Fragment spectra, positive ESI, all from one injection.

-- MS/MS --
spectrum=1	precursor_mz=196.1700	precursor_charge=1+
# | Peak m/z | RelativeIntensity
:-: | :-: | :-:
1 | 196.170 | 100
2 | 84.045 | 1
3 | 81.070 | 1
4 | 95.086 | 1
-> Composition C12H22NO+; not identified further. Elutes at 13.0 min. Energy setting: 30.
Peak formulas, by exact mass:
  196.170 C12H22NO+ precursor
  95.086 C7H11+
  84.045 C4H6NO+
  81.070 C6H9+

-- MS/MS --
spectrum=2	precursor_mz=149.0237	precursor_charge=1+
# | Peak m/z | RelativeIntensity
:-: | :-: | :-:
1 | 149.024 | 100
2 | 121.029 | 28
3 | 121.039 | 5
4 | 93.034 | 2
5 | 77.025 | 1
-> Composition C8H5O3+; not identified further. Elutes at 12.9 min. Energy setting: 30.
Peak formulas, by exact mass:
  149.024 C8H5O3+ precursor
  121.029 C7H5O2+
  93.034 C6H5O+

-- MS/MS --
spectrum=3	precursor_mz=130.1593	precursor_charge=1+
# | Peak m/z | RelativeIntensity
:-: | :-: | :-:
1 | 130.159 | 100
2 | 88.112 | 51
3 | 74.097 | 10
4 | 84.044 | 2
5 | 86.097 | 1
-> Composition C8H20N+; not identified further. Class: Organonitrogen compounds. Elutes at 13.0 min. Energy setting: 30.
Peak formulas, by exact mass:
  130.159 C8H20N+ precursor
  88.112 C5H14N+
  74.097 C4H12N+

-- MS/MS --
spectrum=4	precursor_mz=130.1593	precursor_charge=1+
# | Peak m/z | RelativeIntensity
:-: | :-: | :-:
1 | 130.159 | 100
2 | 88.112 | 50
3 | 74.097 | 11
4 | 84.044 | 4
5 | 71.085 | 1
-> Composition C8H20N+; not identified further. Class: Organonitrogen compounds. Elutes at 12.9 min. Energy setting: 30.
Peak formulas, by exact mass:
  130.159 C8H20N+ precursor
  88.112 C5H14N+
  74.097 C4H12N+

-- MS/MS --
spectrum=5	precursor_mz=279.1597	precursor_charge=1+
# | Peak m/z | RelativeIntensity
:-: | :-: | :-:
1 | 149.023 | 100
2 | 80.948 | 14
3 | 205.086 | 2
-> Likely formula C16H22O4 ([M+H]+, ion C16H23O4+). Class: Benzene and substituted derivatives. Elutes at 13.0 min. Energy setting: 30.
Possible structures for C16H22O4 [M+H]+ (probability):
  0.30 Dibutyl phthalate, CCCCOC(=O)c1ccccc1C(=O)OCCCC
  0.07 Diisobutyl phthalate, CC(C)COC(=O)c1ccccc1C(=O)OCC(C)C
  0.03 Dibutyl terephthalate, CCCCOC(=O)c1ccc(C(=O)OCCCC)cc1
  0.60 other
Peak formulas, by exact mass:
  149.023 C8H5O3+

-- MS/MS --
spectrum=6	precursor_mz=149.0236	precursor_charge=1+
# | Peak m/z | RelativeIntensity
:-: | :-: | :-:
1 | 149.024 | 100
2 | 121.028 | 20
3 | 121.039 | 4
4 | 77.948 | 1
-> Composition C8H5O3+; not identified further. Elutes at 13.0 min. Energy setting: 30.
Peak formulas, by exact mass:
  149.024 C8H5O3+ precursor
  121.028 C7H5O2+

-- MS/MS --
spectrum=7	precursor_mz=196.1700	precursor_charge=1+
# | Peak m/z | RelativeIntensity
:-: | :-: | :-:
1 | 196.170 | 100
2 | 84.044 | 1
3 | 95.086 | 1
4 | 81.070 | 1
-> Composition C12H22NO+; not identified further. Elutes at 12.9 min. Energy setting: 30.
Peak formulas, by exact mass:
  196.170 C12H22NO+ precursor
  95.086 C7H11+
  84.044 C4H6NO+
  81.070 C6H9+

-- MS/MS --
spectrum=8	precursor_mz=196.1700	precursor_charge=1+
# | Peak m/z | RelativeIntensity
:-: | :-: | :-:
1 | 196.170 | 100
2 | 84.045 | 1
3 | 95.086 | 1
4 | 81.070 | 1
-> Composition C12H22NO+; not identified further. Elutes at 13.0 min. Energy setting: 30.
Peak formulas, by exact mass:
  196.170 C12H22NO+ precursor
  95.086 C7H11+
  84.045 C4H6NO+
  81.070 C6H9+

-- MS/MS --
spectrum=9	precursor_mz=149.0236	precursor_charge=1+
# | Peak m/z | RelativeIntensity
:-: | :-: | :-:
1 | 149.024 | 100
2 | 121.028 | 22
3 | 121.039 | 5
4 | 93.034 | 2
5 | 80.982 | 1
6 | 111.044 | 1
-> Composition C8H5O3+; not identified further. Elutes at 12.9 min. Energy setting: 30.
Peak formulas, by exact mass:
  149.024 C8H5O3+ precursor
  121.028 C7H5O2+
  93.034 C6H5O+

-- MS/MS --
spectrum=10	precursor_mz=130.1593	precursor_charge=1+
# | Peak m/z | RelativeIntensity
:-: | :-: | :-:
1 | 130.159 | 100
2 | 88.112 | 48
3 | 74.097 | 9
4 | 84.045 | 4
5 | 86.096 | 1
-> Composition C8H20N+; not identified further. Class: Organonitrogen compounds. Elutes at 12.9 min. Energy setting: 30.
Peak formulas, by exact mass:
  130.159 C8H20N+ precursor
  88.112 C5H14N+
  74.097 C4H12N+

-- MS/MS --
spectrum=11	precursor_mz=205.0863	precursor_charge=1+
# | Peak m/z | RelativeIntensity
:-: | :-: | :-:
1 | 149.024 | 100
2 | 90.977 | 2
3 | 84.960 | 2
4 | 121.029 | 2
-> Composition C12H13O3+; not identified further. May be an in-source fragment. Elutes at 12.9 min. Energy setting: 30.
Peak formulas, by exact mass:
  149.024 C8H5O3+

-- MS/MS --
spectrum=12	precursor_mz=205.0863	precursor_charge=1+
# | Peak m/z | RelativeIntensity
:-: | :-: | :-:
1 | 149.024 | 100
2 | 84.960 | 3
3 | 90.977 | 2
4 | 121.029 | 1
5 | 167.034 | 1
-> Composition C12H13O3+; not identified further. May be an in-source fragment. Elutes at 13.0 min. Energy setting: 30.
Peak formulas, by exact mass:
  149.024 C8H5O3+

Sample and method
Source: Arabidopsis thaliana
Acquired on: Thermo Q Exactive HF hybrid Orbitrap
Method: lipidomics, CSH C18, positive mode
Material: plant tissue
Project: Arabidopsis Nit1 knockout metabolomics
Accession: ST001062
